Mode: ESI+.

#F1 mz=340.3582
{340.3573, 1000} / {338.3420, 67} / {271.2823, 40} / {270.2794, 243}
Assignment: The ion is C22H46NO+. Class: Fatty Acyls. (p = 0.98). Retention 1005 s.
Peak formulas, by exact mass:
  340.3573: C22H46NO+ (precursor)
  270.2794: C17H36NO+ (C5H10 lost)

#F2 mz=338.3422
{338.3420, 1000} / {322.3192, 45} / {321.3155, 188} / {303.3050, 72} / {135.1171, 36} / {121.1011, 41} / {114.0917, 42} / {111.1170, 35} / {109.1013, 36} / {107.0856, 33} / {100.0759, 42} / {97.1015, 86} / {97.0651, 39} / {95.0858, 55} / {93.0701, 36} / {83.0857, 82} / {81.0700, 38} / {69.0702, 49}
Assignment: C22H44NO+; most likely C22H43NO as [M+H]+. No structure assigned. Class: Fatty Acyls. (p = 0.98). Retention 1009 s.
Peak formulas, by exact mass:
  338.3420: C22H44NO+ (precursor)
  321.3155: C22H41O+ (NH3 lost)
  303.3050: C22H39+ (H2O + NH3 lost)
  135.1171: C10H15+
  121.1011: C9H13+
  114.0917: C6H12NO+
  111.1170: C8H15+
  109.1013: C8H13+
  107.0856: C8H11+
  100.0759: C5H10NO+
  97.1015: C7H13+
  97.0651: C6H9O+
  95.0858: C7H11+
  93.0701: C7H9+
  83.0857: C6H11+
  81.0700: C6H9+
  69.0702: C5H9+

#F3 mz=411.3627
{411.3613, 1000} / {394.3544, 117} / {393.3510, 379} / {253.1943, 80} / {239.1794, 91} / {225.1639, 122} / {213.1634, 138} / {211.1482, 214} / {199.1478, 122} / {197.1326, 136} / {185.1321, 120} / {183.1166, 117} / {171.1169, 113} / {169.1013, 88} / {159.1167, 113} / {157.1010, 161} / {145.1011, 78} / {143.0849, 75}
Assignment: The ion is C29H47O+. Class: Steroids and steroid derivatives. (p = 0.99). Retention 1019 s.
Peak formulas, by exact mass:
  411.3613: C29H47O+ (precursor)
  393.3510: C29H45+ (H2O lost)
  253.1943: C19H25+ (C10H22O lost)
  239.1794: C18H23+ (C11H24O lost)
  225.1639: C17H21+ (C12H26O lost)
  213.1634: C16H21+ (C13H26O lost)
  211.1482: C16H19+
  199.1478: C15H19+
  197.1326: C15H17+
  185.1321: C14H17+
  183.1166: C14H15+
  171.1169: C13H15+
  169.1013: C13H13+
  159.1167: C12H15+
  157.1010: C12H13+
  145.1011: C11H13+
  143.0849: C11H11+

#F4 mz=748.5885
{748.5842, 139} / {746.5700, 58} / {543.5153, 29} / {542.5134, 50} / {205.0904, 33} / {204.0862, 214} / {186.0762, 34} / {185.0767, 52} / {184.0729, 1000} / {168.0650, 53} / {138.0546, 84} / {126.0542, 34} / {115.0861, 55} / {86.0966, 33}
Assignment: phosphatidylcholine; PC 33:0; C41H82NO8P; [M+H]+. Only the total of carbons and double bonds is known. Retention 1035 s.
Peak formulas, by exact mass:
  748.5842: C41H83NO8P+ (precursor)
  542.5134: C33H68NO4+
  204.0862: C8H14NO5+
  184.0729: C5H15NO4P+
  168.0650: C8H10NO3+
  138.0546: C7H8NO2+

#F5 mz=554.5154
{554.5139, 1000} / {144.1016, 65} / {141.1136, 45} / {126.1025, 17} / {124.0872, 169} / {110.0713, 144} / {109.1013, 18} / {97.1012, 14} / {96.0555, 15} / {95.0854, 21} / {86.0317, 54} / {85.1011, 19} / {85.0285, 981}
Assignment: The ion is C34H68NO4+. Class: Fatty Acyls. (p = 0.99). Retention 1045 s.
Peak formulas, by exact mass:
  554.5139: C34H68NO4+ (precursor)
  144.1016: C7H14NO2+
  85.0285: C4H5O2+

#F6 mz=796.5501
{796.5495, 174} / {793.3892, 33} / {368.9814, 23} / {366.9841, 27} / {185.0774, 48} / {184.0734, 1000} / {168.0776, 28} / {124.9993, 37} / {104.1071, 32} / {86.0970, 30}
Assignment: C44H79NO9P+; most likely C44H78NO9P as [M+H]+. No structure assigned. Class: Glycerophospholipids. (p = 0.95). Retention 1049 s.
Peak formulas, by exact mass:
  796.5495: C44H79NO9P+ (precursor)
  184.0734: C5H15NO4P+

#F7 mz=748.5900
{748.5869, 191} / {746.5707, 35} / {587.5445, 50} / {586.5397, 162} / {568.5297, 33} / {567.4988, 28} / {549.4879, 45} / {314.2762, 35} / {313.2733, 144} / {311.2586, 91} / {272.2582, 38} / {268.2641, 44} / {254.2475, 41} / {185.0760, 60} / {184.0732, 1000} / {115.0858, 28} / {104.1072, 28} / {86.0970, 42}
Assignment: C41H83NO8P+; most likely C41H82NO8P as [M+H]+. No structure assigned. Class: Glycerophospholipids. (p = 0.96). Retention 1062 s.
Peak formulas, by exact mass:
  748.5869: C41H83NO8P+ (precursor)
  586.5397: C35H72NO5+ (C6H11O3P lost)
  549.4879: C35H65O4+ (C6H18NO4P lost)
  313.2733: C19H37O3+
  311.2586: C19H35O3+
  268.2641: C17H34NO+
  254.2475: C16H32NO+
  184.0732: C5H15NO4P+
  86.0970: C5H12N+

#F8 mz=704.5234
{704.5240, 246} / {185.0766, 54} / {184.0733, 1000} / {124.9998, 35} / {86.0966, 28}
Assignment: C38H75NO8P+; most likely C38H74NO8P as [M+H]+. No structure assigned. Class: Glycerophospholipids. (p = 0.96). Retention 1067 s.
Peak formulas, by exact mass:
  704.5240: C38H75NO8P+ (precursor)
  184.0733: C5H15NO4P+

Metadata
Sample origin: Iotrochota (sponge)
Preparation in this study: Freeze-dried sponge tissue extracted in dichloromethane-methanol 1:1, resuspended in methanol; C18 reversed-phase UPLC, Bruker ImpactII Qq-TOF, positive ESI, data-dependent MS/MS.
Extract: dichloromethane-methanol (1:1)
Material: frozen sponge tissue
Method: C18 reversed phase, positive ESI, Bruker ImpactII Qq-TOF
Setting: Solomon Islands
Study: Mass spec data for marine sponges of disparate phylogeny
